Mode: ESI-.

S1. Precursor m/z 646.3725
78.959 68 O3P-
97.066 16 C6H9O-
122.001 9 C2H5NO3P-
123.082 9 C8H11O-
125.097 93 C8H13O-
140.012 24 C2H7NO4P-
152.996 16 C3H6O5P-
187.098 34 C9H15O4-
230.140 18 C11H20NO4-
279.233 21 C18H31O2-
366.132 56 C14H25NO8P-
384.143 8 C14H27NO9P-
646.373 100 C32H57NO10P- (precursor)
Composition C32H57NO10P-; not identified further. Class: Glycerophospholipids.

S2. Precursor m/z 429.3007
107.050 24 C7H7O-
109.066 92 C7H9O-
275.238 22 C19H31O-
385.312 16 C26H41O2- loss of CO2
403.321 8
429.301 100 C27H41O4- (precursor)
Composition C27H41O4-; not identified further.

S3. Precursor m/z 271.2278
197.191 2
209.921 2
221.190 2
223.207 7 C15H27O- loss of CH4O2
225.223 57 C15H29O- loss of CH2O2
253.217 2
271.228 100 C16H31O3- (precursor)
Composition C16H31O3-; not identified further. Class: Fatty Acyls.

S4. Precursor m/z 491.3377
59.014 37 C2H3O2-
79.957 18
159.066 79 C7H11O4-
299.238 23 C21H31O-
331.264 13 C22H35O2-
415.322 12 C27H43O3- loss of C2H4O3
447.312 10 C27H43O5- loss of C2H4O
459.312 100 C28H43O5- loss of CH4O
Tentative composition C29H47O6-.

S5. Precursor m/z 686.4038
61.988 11
78.959 87 O3P-
122.001 9 C2H5NO3P-
140.012 19 C2H7NO4P-
152.996 26 C3H6O5P-
165.128 26 C11H17O-
183.139 29 C11H19O2-
227.129 18 C12H19O4-
279.233 29 C18H31O2-
406.164 40 C17H29NO8P-
686.404 100 C35H61NO10P- (precursor)
Composition C35H61NO10P-; not identified further. Class: Glycerophospholipids.

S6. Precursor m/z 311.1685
183.012 82 C8H7O3S-
216.010 5
293.212 3
311.169 100 C17H27O3S- (precursor)
Likely formula C17H28O3S ([M-H]-, ion C17H27O3S-).
Structure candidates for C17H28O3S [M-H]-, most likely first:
  4-undecan-3-ylbenzenesulfonic acid, CCCCCCCCC(CC)c1ccc(S(=O)(=O)O)cc1, p=0.14
  C11-LAS, CCCCCCC(CCCC)c1ccc(S(=O)(=O)O)cc1, p=0.08
  4-undecylbenzenesulfonic acid, CCCCCCCCCCCc1ccc(S(=O)(=O)O)cc1, p=0.08
  not listed, p=0.70

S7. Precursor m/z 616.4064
59.013 66 C2H3O2-
71.014 86 C3H3O2-
72.993 20 C2HO3-
85.029 18 C4H5O2-
89.024 89 C3H5O3-
93.035 17 C6H5O-
101.024 53 C4H5O3-
113.024 27 C5H5O3-
119.035 52 C4H7O4-
179.056 24 C6H11O6-
253.254 21 C17H33O-
436.343 62 C26H46NO4-
454.354 24 C26H48NO5-
616.407 100 C32H58NO10- (precursor)
Composition C32H58NO10-; not identified further. Class: Fatty Acyls.

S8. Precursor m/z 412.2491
154.066 65 C11H8N-
172.077 14 C11H10NO-
184.077 22 C12H10NO-
198.093 17 C13H12NO-
210.093 100 C14H12NO-
324.233 19 C22H30NO- loss of C3H4O3
350.249 91 C24H32NO- loss of CH2O3
368.223 37 C23H30NO3- loss of C2H4O
412.249 75 C25H34NO4- (precursor)
Composition C25H34NO4-; not identified further.

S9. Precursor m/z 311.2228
183.012 46
249.223 100 C17H29O- loss of CH2O3
267.233 82 C17H31O2- loss of CO2
311.223 99 C18H31O4- (precursor)
Likely formula C18H32O4 ([M-H]-, ion C18H31O4-).

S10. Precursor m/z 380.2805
74.025 47 C2H4NO2-
118.051 3 C4H8NO3-
290.249 7 C19H32NO- loss of C3H6O3
292.265 5 C19H34NO- loss of C3H4O3
318.244 18 C20H32NO2- loss of C2H6O2
336.255 62 C20H34NO3- loss of C2H4O
380.281 100 C22H38NO4- (precursor)
Composition C22H38NO4-; not identified further. Class: Carboxylic acids and derivatives.

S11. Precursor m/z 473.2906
57.034 18 C3H5O-
59.013 7 C2H3O2-
83.050 3 C5H7O-
85.029 40 C4H5O2-
95.050 4 C6H7O-
107.051 4 C7H7O-
109.066 31 C7H9O-
111.045 4 C6H7O2-
113.061 20 C6H9O2-
137.061 10 C8H9O2-
155.072 35 C8H11O3-
411.291 4 C27H39O3- loss of CH2O3
429.301 8 C27H41O4- loss of CO2
473.291 100 C28H41O6- (precursor)
Composition C28H41O6-; not identified further. Class: Organooxygen compounds.

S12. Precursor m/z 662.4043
78.959 45 O3P-
140.012 12 C2H7NO4P-
152.996 7 C3H6O5P-
165.129 16 C11H17O-
183.139 48 C11H19O2-
196.038 7 C5H11NO5P-
227.129 37 C12H19O4-
255.233 24 C16H31O2-
406.163 10 C17H29NO8P-
452.279 5 C21H43NO7P-
644.395 5 C33H59NO9P- loss of H2O
662.404 100 C33H61NO10P- (precursor)
Composition C33H61NO10P-; not identified further. Class: Glycerophospholipids.

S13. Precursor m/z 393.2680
79.957 2
94.981 6 CH3O3S-
106.981 15 C2H3O3S-
393.268 100 C20H41O5S- (precursor)
Likely formula C20H42O5S ([M-H]-, ion C20H41O5S-).
Structure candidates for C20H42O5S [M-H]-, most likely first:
  2-(2-hexadecoxyethoxy)ethanesulfonic acid, CCCCCCCCCCCCCCCCOCCOCCS(=O)(=O)O, p=0.18
  not listed, p=0.82

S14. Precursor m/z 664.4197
57.034 6 C3H5O-
78.959 30 O3P-
97.066 19 C6H9O-
122.985 7 C2H4O4P-
123.082 13 C8H11O-
125.097 100 C8H13O-
152.996 4
168.043 4 C4H11NO4P-
201.113 97 C10H17O4-
255.233 75 C16H31O2-
480.310 9 C23H47NO7P-
605.347 14 C30H54O10P- loss of C3H9N
664.420 44 C33H63NO10P- (precursor)
Composition C33H63NO10P-; not identified further. Class: Glycerophospholipids.

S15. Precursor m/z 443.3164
69.034 7 C4H5O-
107.050 21 C7H7O-
109.066 4
121.066 3
323.274 3
325.253 7
325.291 38 C24H37-
327.270 16 C23H35O-
339.268 2
341.249 4
363.307 3
381.316 23 C27H41O- loss of CH2O3
399.327 100 C27H43O2- loss of CO2
443.317 13 C28H43O4- (precursor)
Composition C28H43O4-; not identified further. Class: Steroids and steroid derivatives.

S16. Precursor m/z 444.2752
154.066 36 C11H8N-
184.077 14 C12H10NO-
210.093 70 C14H12NO-
296.238 18 C21H30N-
324.233 59 C22H30NO-
350.249 100 C24H32NO- loss of C2H6O4
382.275 42 C25H36NO2- loss of CH2O3
400.249 25 C24H34NO4- loss of C2H4O
444.271 40 C26H38NO5- (precursor)
Composition C26H38NO5-; not identified further.

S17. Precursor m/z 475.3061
59.013 8 C2H3O2-
97.030 14 C5H5O2-
315.269 24 C22H35O-
369.317 6 C26H41O-
413.306 6 C27H41O3- loss of CH2O3
431.317 30 C27H43O4- loss of CO2
475.305 100 C28H43O6- (precursor)
Composition C28H43O6-; not identified further.

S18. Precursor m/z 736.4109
68.995 32 CH2NaO2-
112.986 100 C2H2NaO4-
622.418 4
736.412 19 C34H59N5NaO11- (precursor)
Composition C34H59N5NaO11-; not identified further. Another ion of the same compound would help confirm this.

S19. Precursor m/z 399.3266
69.034 3 C4H5O-
107.050 21 C7H7O-
109.066 4 C7H9O-
325.252 7
325.290 23 C24H37- loss of C3H6O2
327.269 16 C23H35O- loss of C4H8O
341.248 3 C23H33O2- loss of C4H10
381.316 13 C27H41O- loss of H2O
399.327 100 C27H43O2- (precursor)
Composition C27H43O2-; not identified further. Class: Steroids and steroid derivatives.

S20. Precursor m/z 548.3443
59.014 51 C2H3O2-
71.014 53 C3H3O2-
89.024 45 C3H5O3-
101.025 26 C4H5O3-
113.025 15 C5H5O3-
119.035 25 C4H7O4-
253.254 23 C17H33O-
324.291 50 C20H38NO2-
368.281 100 C21H38NO4-
548.345 76 C27H50NO10- (precursor)
Likely formula C27H51NO10 ([M-H]-, ion C27H50NO10-). Class: Fatty Acyls.

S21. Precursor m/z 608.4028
73.041 6 C2H5N2O-
88.040 33 C3H6NO2-
115.088 17 C5H11N2O-
129.103 5 C6H13N2O-
154.099 11 C7H12N3O-
159.078 6 C6H11N2O3-
172.109 6 C7H14N3O2-
193.135 7 C11H17N2O-
210.161 11 C11H20N3O-
228.172 14 C11H22N3O2-
267.182 6 C13H23N4O2-
327.204 27 C15H27N4O4-
483.356 6 C25H47N4O5-
608.404 100 C31H54N5O7- (precursor)
Likely formula C31H55N5O7 ([M-H]-, ion C31H54N5O7-). Class: Peptidomimetics.
Structure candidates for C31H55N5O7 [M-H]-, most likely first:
  CCCCCCCCCC1CC(O)=NCC(O)=NC(C(C)C)C(O)=NC(CC(C)C)C(O)=NC(C)C(O)=NC(C)C(=O)O1, p=0.06
  CCCCCCCC(C)C1CC(=O)NCC(=O)NC(C(C)C)C(=O)NC(CC(C)C)C(=O)NC(C)C(=O)NC(C)C(=O)O1 (in silico), p=0.04
  not listed, p=0.90

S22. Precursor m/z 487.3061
107.050 4 C7H7O-
109.066 4 C7H9O-
119.050 7 C8H7O-
121.066 12 C8H9O-
137.061 24 C8H9O2-
162.069 4 C10H10O2-•
341.249 26 C23H33O2-
487.307 100 C29H43O6- (precursor)
Composition C29H43O6-; not identified further.

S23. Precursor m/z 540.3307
114.020 45 C4H4NO3-
255.233 68 C16H31O2-
480.310 100 C23H47NO7P- loss of C2H4O2
540.332 49 C25H51NO9P- (precursor)
Composition C25H51NO9P-; not identified further. Class: Glycerophospholipids.

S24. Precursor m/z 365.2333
243.197 100 C14H27O3-
244.200 14
362.238 7
365.233 95 C21H33O5- (precursor)
Composition C21H33O5-; not identified further.
Structure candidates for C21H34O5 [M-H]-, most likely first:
  12-hydroxydodecyl 3-(3,4-dihydroxyphenyl)propanoate, O=C(CCc1ccc(O)c(O)c1)OCCCCCCCCCCCCO, p=0.13
  not listed, p=0.87

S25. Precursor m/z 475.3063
275.238 23 C19H31O-
279.233 36 C18H31O2-
319.228 12 C20H31O3-
475.306 100 C28H43O6- (precursor)
Composition C28H43O6-; not identified further.

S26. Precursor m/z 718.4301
78.959 5 O3P-
171.103 95 C9H15O3-
185.118 4 C10H17O3-
279.233 49 C18H31O2-
504.309 5 C25H47NO7P-
658.410 100 C34H61NO9P- loss of C2H4O2
672.425 7 C35H63NO9P- loss of CH2O2
718.429 59 C36H65NO11P- (precursor)
Composition C36H65NO11P-; not identified further. Class: Glycerophospholipids.

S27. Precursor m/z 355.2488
239.238 5 C16H31O-
267.269 12 C18H35O- loss of C2O4
311.259 43 C19H35O3- loss of CO2
355.250 100 C20H35O5- (precursor)
Likely formula C20H36O5 ([M-H]-, ion C20H35O5-).

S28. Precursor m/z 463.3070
389.271 5 C24H37O4- loss of C3H6O2
401.307 20 C26H41O3- loss of CH2O3
427.287 3 C27H39O4- loss of 2 H2O
445.297 8 C27H41O5- loss of H2O
463.308 100 C27H43O6- (precursor)
Composition C27H43O6-; not identified further.

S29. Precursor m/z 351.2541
87.045 23 C4H7O2-
96.960 15
263.238 10 C18H31O- loss of C3H4O3
289.254 9 C20H33O- loss of CH2O3
307.264 100 C20H35O2- loss of CO2
Likely formula C21H36O4 ([M-H]-, ion C21H35O4-).

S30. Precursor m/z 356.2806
74.024 48 C2H4NO2-
266.249 11 C17H32NO- loss of C3H6O3
268.264 3 C17H34NO- loss of C3H4O3
294.244 20 C18H32NO2- loss of C2H6O2
312.254 58 C18H34NO3- loss of C2H4O
356.281 100 C20H38NO4- (precursor)
Composition C20H38NO4-; not identified further. Class: Carboxylic acids and derivatives.

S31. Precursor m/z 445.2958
69.034 8 C4H5O-
107.050 6 C7H7O-
109.066 69 C7H9O-
329.285 31 C23H37O-
357.317 6 C25H41O- loss of C2O4
383.296 6 C26H39O2- loss of CH2O3
401.306 35 C26H41O3- loss of CO2
445.296 100 C27H41O5- (precursor)
Composition C27H41O5-; not identified further.

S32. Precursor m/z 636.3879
78.959 39 O3P-
97.066 18 C6H9O-
111.081 7 C7H11O-
123.082 11 C8H11O-
125.097 98 C8H13O-
140.012 8 C2H7NO4P-
201.113 100 C10H17O4-
255.233 51 C16H31O2-
452.279 9 C21H43NO7P-
636.380 32
Likely formula C31H60NO10P ([M-H]-, ion C31H59NO10P-). Class: Glycerophospholipids.
Structure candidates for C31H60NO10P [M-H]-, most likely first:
  CCCCCCCCCCCCCCCC(=O)OCC(COP(=O)(O)OCCN)OC(=O)CCCCCCCC(=O)OC (in silico), p=0.11
  not listed, p=0.89

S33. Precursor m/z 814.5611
155.108 3
183.103 18 C10H15O3-
195.139 3
224.070 3
277.218 7 C18H29O2-
279.233 31 C18H31O2-
295.228 100 C18H31O3-
504.310 45 C25H47NO7P-
814.563 34 C44H81NO10P- (precursor)
Composition C44H81NO10P-; not identified further. Class: Glycerophospholipids.
